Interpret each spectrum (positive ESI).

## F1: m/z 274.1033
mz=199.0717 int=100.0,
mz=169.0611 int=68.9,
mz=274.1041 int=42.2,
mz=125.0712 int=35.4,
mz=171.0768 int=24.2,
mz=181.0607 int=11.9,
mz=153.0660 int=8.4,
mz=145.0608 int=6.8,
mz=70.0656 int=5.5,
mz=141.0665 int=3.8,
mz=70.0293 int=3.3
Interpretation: Likely formula C10H15N3O6 ([M+H]+, ion C10H16N3O6+). Eluted at 1.5 min.
Assigned peaks: 70.0656 C4H8N+; 125.0712 C6H9N2O+; 145.0608 C5H9N2O3+; 153.0660 C7H9N2O2+; 169.0611 C7H9N2O3+; 171.0768 C7H11N2O3+; 181.0607 C8H9N2O3+; 199.0717 C8H11N2O4+; 274.1041 C10H16N3O6+ (precursor)

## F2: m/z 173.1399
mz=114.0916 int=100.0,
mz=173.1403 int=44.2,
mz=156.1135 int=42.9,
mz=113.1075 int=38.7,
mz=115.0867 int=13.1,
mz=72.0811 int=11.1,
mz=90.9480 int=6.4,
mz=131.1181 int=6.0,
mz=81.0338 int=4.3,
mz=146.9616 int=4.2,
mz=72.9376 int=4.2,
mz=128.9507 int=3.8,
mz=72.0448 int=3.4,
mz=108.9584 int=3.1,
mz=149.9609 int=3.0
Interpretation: [M+H]+ of C7H16N4O. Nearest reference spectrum Acetylagmatine, CC(=O)NCCCCN=C(N)N; the fit is partial, so an isomer is as likely. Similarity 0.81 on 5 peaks. Eluted at 1.6 min.
Assigned peaks: 113.1075 C6H13N2+; 114.0916 C6H12NO+; 115.0867 C5H11N2O+; 131.1181 C6H15N2O+; 156.1135 C7H14N3O+; 173.1403 C7H17N4O+ (precursor)

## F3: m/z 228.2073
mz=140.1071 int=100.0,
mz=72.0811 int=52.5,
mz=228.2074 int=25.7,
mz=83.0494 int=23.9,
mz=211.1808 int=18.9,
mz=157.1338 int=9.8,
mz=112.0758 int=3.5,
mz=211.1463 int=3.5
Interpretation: Level 3: related to the [M+H]+ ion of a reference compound, CCCC(=O)NCCCCNCCCN, with +C (+12.0000 Da). That gives C12H25N3O ([M+H]+). The formula is firmer than the structure. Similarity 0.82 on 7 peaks. Eluted at 1.6 min.
Assigned peaks: 72.0811 C4H10N+; 83.0494 C5H7O+; 112.0758 C6H10NO+; 140.1071 C8H14NO+; 157.1338 C8H17N2O+; 211.1808 C12H23N2O+; 228.2074 C12H26N3O+ (precursor)

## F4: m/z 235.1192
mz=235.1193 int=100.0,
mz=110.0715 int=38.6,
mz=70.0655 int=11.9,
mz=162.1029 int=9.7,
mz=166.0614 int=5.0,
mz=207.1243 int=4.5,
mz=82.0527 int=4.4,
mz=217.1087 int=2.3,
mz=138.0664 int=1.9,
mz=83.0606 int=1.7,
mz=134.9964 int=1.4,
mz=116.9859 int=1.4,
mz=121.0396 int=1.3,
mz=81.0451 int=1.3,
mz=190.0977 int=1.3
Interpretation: The ion is C11H15N4O2+. Eluted at 1.6 min.
Assigned peaks: 70.0655 C4H8N+; 83.0606 C4H7N2+; 110.0715 C5H8N3+; 138.0664 C6H8N3O+; 162.1029 C9H12N3+; 166.0614 C7H8N3O2+; 207.1243 C10H15N4O+; 217.1087 C11H13N4O+; 235.1193 C11H15N4O2+ (precursor)

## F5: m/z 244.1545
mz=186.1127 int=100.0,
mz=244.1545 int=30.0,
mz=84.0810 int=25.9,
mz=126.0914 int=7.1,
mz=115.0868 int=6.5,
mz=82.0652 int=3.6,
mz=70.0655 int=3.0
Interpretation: The ion is C12H22NO4+. Eluted at 1.6 min.
Assigned peaks: 84.0810 C5H10N+; 126.0914 C7H12NO+; 186.1127 C9H16NO3+; 244.1545 C12H22NO4+ (precursor)

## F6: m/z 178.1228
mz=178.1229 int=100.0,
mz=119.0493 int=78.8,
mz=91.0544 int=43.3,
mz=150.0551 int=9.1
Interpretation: The ion is C11H16NO+. Eluted at 1.6 min.
Assigned peaks: 91.0544 C7H7+; 119.0493 C8H7O+; 178.1229 C11H16NO+ (precursor)
Possible structures for C11H16NO [M]+ (probability): [(E)-2-(4-hydroxyphenyl)ethenyl]-trimethylazanium, C[N+](C)(C)C=Cc1ccc(O)cc1: 12%; trimethyl(phenacyl)azanium, C[N+](C)(C)CC(=O)c1ccccc1: 10%; trimethyl-(4-methylbenzoyl)azanium, Cc1ccc(C(=O)[N+](C)(C)C)cc1: 6%; (2-formylphenyl)methyl-trimethylazanium, C[N+](C)(C)Cc1ccccc1C=O: 5%; other: 67%

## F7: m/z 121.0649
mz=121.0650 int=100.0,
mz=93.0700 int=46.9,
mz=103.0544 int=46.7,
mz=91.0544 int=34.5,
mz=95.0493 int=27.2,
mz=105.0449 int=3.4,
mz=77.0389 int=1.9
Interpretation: The ion is C8H9O+. Eluted at 1.7 min.
Assigned peaks: 77.0389 C6H5+; 91.0544 C7H7+; 93.0700 C7H9+; 95.0493 C6H7O+; 103.0544 C8H7+; 121.0650 C8H9O+ (precursor)

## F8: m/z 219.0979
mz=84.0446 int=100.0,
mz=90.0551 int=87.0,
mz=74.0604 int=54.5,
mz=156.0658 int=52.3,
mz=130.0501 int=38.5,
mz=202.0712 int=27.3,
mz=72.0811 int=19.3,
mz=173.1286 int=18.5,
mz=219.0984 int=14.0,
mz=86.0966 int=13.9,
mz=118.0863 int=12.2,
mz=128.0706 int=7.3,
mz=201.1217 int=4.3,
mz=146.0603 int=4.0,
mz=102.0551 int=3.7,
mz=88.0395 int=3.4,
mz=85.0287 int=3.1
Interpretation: Level 3: C8H14N2O5 | [M+H]+ | Gamma-Glutamylalanine or isomer | CC(NC(=O)CCC(N)C(=O)O)C(=O)O. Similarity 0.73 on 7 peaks. Eluted at 1.7 min.
Assigned peaks: 84.0446 C4H6NO+; 90.0551 C3H8NO2+; 102.0551 C4H8NO2+; 128.0706 C6H10NO2+; 130.0501 C5H8NO3+; 156.0658 C7H10NO3+; 202.0712 C8H12NO5+; 219.0984 C8H15N2O5+ (precursor)

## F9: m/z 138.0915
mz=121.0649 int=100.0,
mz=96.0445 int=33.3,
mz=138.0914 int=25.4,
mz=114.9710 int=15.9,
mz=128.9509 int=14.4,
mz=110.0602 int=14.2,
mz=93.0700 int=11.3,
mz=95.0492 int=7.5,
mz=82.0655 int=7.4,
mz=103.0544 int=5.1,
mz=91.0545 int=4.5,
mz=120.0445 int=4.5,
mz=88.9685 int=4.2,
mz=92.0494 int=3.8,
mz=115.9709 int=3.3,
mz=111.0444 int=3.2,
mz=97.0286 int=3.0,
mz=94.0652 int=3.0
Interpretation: The ion is C8H12NO+. Another ion of the same compound would help confirm this. Eluted at 1.7 min.
Assigned peaks: 82.0655 C5H8N+; 91.0545 C7H7+; 93.0700 C7H9+; 95.0492 C6H7O+; 96.0445 C5H6NO+; 103.0544 C8H7+; 110.0602 C6H8NO+; 121.0649 C8H9O+; 138.0914 C8H12NO+ (precursor)

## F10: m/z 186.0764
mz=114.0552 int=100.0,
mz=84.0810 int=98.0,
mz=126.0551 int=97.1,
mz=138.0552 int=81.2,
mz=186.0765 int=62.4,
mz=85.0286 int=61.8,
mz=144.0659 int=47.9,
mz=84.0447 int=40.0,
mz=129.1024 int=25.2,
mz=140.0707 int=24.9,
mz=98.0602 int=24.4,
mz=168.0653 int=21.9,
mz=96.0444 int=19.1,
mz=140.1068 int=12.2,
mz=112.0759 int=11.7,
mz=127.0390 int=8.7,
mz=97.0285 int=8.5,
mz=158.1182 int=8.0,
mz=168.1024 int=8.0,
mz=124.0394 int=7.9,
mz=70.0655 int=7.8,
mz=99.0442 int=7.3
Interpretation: The ion is C8H12NO4+. Eluted at 1.7 min.
Assigned peaks: 70.0655 C4H8N+; 84.0447 C4H6NO+; 84.0810 C5H10N+; 85.0286 C4H5O2+; 96.0444 C5H6NO+; 97.0285 C5H5O2+; 98.0602 C5H8NO+; 99.0442 C5H7O2+; 112.0759 C6H10NO+; 114.0552 C5H8NO2+; 124.0394 C6H6NO2+; 126.0551 C6H8NO2+; 127.0390 C6H7O3+; 138.0552 C7H8NO2+; 140.0707 C7H10NO2+; 144.0659 C6H10NO3+; 168.0653 C8H10NO3+; 186.0765 C8H12NO4+ (precursor)

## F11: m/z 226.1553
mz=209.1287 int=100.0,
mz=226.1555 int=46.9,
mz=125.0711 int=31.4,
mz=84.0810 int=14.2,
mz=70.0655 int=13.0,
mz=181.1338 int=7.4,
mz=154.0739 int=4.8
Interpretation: Likely formula C11H19N3O2 ([M+H]+, ion C11H20N3O2+). Eluted at 1.7 min.
Assigned peaks: 70.0655 C4H8N+; 84.0810 C5H10N+; 125.0711 C6H9N2O+; 181.1338 C10H17N2O+; 209.1287 C11H17N2O2+; 226.1555 C11H20N3O2+ (precursor)
Possible structures for C11H19N3O2 [M+H]+ (probability): NCCCCC1NC(=O)C2CCCN2C1=O: 30%; other: 70%

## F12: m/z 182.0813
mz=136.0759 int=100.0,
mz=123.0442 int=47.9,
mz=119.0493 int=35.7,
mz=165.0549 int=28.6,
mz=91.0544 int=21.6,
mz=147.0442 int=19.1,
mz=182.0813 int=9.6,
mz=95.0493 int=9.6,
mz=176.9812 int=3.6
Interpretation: Neutral formula C9H11NO3 ([M+H]+); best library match Tyrosine, SMILES NC(Cc1ccc(O)cc1)C(=O)O. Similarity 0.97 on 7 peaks. Eluted at 1.9 min.
Assigned peaks: 91.0544 C7H7+; 95.0493 C6H7O+; 119.0493 C8H7O+; 123.0442 C7H7O2+; 136.0759 C8H10NO+; 147.0442 C9H7O2+; 165.0549 C9H9O3+; 182.0813 C9H12NO3+ (precursor)

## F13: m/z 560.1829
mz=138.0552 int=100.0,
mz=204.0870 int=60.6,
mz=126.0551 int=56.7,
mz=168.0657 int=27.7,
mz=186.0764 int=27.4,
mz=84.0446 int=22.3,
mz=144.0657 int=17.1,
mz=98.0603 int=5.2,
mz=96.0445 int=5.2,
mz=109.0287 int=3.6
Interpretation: The ion is C20H34NO17+. Eluted at 1.9 min.
Assigned peaks: 84.0446 C4H6NO+; 96.0445 C5H6NO+; 98.0603 C5H8NO+; 126.0551 C6H8NO2+; 138.0552 C7H8NO2+; 144.0657 C6H10NO3+; 168.0657 C8H10NO3+; 186.0764 C8H12NO4+; 204.0870 C8H14NO5+

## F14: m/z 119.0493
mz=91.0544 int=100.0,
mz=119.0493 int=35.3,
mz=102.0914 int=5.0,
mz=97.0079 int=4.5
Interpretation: The ion is C8H7O+. Eluted at 2.0 min.
Assigned peaks: 91.0544 C7H7+; 119.0493 C8H7O+ (precursor)
Possible structures for C8H8O2 [M+H-H2O]+ (probability): Phenylacetic acid, O=C(O)Cc1ccccc1: 21%; other: 79%

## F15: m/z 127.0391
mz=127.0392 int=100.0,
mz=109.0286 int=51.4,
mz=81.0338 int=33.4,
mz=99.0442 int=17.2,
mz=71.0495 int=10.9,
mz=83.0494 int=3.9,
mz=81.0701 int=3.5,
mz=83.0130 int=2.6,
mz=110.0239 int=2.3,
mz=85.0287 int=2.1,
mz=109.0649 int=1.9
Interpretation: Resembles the [M+H]+ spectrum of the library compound (Cc1cc(O)c(C)o1, m/z 113.0597); the precursor differs by +O -H2. Ion C6H7O3+, neutral C6H6O3. Likely change: CH2 oxidized to a carbonyl. The scaffold is a hypothesis. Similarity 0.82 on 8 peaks. Eluted at 2.1 min.
Assigned peaks: 71.0495 C4H7O+; 81.0338 C5H5O+; 83.0130 C4H3O2+; 85.0287 C4H5O2+; 99.0442 C5H7O2+; 109.0286 C6H5O2+; 127.0392 C6H7O3+ (precursor)

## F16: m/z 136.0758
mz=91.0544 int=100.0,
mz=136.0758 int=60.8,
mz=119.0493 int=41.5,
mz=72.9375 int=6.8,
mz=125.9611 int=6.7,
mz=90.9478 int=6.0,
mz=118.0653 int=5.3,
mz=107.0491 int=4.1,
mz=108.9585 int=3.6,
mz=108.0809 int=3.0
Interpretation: The ion is C8H10NO+. May be an in-source fragment. Eluted at 2.1 min.
Assigned peaks: 91.0544 C7H7+; 107.0491 C7H7O+; 118.0653 C8H8N+; 119.0493 C8H7O+; 136.0758 C8H10NO+ (precursor)

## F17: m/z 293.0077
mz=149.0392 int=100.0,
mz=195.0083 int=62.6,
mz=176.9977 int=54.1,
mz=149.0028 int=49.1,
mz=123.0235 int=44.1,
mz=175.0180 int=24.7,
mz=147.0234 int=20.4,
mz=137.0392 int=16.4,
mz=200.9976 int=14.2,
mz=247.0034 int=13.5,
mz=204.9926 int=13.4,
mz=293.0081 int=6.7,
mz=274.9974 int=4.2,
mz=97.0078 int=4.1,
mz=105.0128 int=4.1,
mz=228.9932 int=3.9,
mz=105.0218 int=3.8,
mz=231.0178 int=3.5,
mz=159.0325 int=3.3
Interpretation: Not annotated. Eluted at 2.5 min.

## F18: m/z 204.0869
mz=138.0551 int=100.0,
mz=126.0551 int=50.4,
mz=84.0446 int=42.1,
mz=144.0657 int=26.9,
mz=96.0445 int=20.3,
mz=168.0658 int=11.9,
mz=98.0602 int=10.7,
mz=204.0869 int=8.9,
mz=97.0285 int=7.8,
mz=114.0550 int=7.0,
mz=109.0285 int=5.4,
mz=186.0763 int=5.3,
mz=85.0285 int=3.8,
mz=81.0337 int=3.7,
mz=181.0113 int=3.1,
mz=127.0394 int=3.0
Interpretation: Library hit: N-acetylglucosamine; C8H15NO6; [M+H-H2O]+; CC(=O)NC1C(O)OC(CO)C(O)C1O. Could also be N-Acetyl-D-Mannosamine (CC(O)=NC(C=O)C(O)C(O)C(O)CO). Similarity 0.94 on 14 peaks. Eluted at 2.6 min.
Assigned peaks: 81.0337 C5H5O+; 84.0446 C4H6NO+; 96.0445 C5H6NO+; 97.0285 C5H5O2+; 98.0602 C5H8NO+; 109.0285 C6H5O2+; 114.0550 C5H8NO2+; 126.0551 C6H8NO2+; 127.0394 C6H7O3+; 138.0551 C7H8NO2+; 144.0657 C6H10NO3+; 168.0658 C8H10NO3+; 186.0763 C8H12NO4+; 204.0869 C8H14NO5+ (precursor)

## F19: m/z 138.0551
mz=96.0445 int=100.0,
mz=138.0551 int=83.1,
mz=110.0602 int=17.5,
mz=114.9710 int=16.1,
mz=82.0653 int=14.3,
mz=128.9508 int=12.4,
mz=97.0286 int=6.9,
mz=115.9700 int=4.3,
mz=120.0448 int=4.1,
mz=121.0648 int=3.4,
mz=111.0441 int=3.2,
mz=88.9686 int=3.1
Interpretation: The ion is C7H8NO2+. May be an in-source fragment. Eluted at 2.7 min.
Assigned peaks: 82.0653 C5H8N+; 96.0445 C5H6NO+; 97.0286 C5H5O2+; 110.0602 C6H8NO+; 120.0448 C7H6NO+; 138.0551 C7H8NO2+ (precursor)

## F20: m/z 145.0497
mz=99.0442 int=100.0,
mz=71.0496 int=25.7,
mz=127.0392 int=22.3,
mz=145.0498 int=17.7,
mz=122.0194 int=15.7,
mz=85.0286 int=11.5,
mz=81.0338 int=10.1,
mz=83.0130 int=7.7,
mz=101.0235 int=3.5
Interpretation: The ion is C6H9O4+. Eluted at 2.7 min.
Assigned peaks: 71.0496 C4H7O+; 81.0338 C5H5O+; 83.0130 C4H3O2+; 85.0286 C4H5O2+; 99.0442 C5H7O2+; 127.0392 C6H7O3+; 145.0498 C6H9O4+ (precursor)

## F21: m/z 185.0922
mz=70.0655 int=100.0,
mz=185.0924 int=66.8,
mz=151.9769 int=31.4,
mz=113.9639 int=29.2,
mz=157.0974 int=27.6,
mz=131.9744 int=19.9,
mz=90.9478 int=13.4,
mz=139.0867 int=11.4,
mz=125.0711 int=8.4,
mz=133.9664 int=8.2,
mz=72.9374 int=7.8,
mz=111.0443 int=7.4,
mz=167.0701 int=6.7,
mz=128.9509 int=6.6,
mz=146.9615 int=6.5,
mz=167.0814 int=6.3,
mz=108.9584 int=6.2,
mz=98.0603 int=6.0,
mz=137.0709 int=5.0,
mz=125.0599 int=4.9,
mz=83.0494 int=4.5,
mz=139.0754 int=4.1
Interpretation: The ion is C8H13N2O3+. Eluted at 2.7 min.
Assigned peaks: 70.0655 C4H8N+; 83.0494 C5H7O+; 98.0603 C5H8NO+; 111.0443 C6H7O2+; 125.0599 C7H9O2+; 125.0711 C6H9N2O+; 137.0709 C7H9N2O+; 139.0867 C7H11N2O+; 157.0974 C7H13N2O2+; 167.0814 C8H11N2O2+; 185.0924 C8H13N2O3+ (precursor)
Possible structures for C8H12N2O3 [M+H]+ (probability): O=C1NC(CO)C(=O)N2CCCC12: 50%; O=C1C(CO)NC(=O)N2CCCC12: 3%; other: 47%

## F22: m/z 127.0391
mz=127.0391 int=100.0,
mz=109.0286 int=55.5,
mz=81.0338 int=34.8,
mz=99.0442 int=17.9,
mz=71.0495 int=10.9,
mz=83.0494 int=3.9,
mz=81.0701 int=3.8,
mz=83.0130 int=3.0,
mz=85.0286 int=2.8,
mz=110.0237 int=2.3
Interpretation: Level 3: related to the [M+H-H2O]+ ion of 3,4-dihydroxyphenylglycol, OCC(O)c1ccc(O)c(O)c1, with -C2H2 (-26.0157 Da). That gives C6H7O3+. The link is tentative. Eluted at 2.8 min.
Assigned peaks: 71.0495 C4H7O+; 81.0338 C5H5O+; 83.0130 C4H3O2+; 83.0494 C5H7O+; 85.0286 C4H5O2+; 99.0442 C5H7O2+; 109.0286 C6H5O2+; 127.0391 C6H7O3+ (precursor)

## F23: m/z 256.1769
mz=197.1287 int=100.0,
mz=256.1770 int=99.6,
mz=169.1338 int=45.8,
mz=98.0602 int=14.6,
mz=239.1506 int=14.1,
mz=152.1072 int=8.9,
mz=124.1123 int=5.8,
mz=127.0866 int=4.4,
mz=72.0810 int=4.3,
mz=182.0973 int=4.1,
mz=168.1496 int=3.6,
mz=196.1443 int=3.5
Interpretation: Likely formula C11H21N5O2 ([M+H]+, ion C11H22N5O2+). Class: Carboxylic acids and derivatives. Eluted at 3.0 min.
Assigned peaks: 72.0810 C4H10N+; 98.0602 C5H8NO+; 124.1123 C8H14N+; 127.0866 C6H11N2O+; 152.1072 C9H14NO+; 169.1338 C9H17N2O+; 197.1287 C10H17N2O2+; 239.1506 C11H19N4O2+; 256.1770 C11H22N5O2+ (precursor)
Possible structures for C11H21N5O2 [M+H]+ (probability): CC(C)C1NC(=O)C(CCCNC(=N)N)NC1=O (in silico): 20%; other: 80%

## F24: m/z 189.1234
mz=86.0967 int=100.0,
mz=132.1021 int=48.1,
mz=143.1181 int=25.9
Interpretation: Likely formula C8H16N2O3 ([M+H]+, ion C8H17N2O3+). Class: Carboxylic acids and derivatives. Eluted at 3.5 min.
Assigned peaks: 86.0967 C5H12N+; 132.1021 C6H14NO2+; 143.1181 C7H15N2O+
Possible structures for C8H16N2O3 [M+H]+ (probability): Gly-Ile, CCC(C)C(NC(=O)CN)C(=O)O: 16%; Gly-Leu, CC(C)CC(NC(=O)CN)C(=O)O: 12%; other: 72%

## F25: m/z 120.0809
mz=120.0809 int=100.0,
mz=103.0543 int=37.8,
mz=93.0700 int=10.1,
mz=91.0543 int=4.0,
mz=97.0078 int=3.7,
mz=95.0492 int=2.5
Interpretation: The ion is C8H10N+. Eluted at 3.7 min.
Assigned peaks: 91.0543 C7H7+; 93.0700 C7H9+; 103.0543 C8H7+; 120.0809 C8H10N+ (precursor)

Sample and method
Acquired on: Q Exactive
Study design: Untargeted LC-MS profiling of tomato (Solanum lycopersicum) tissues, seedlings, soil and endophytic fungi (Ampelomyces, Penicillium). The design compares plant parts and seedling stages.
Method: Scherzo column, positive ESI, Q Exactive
Run type: pooled QC
Title: Tomato Endophyte Positive Mode
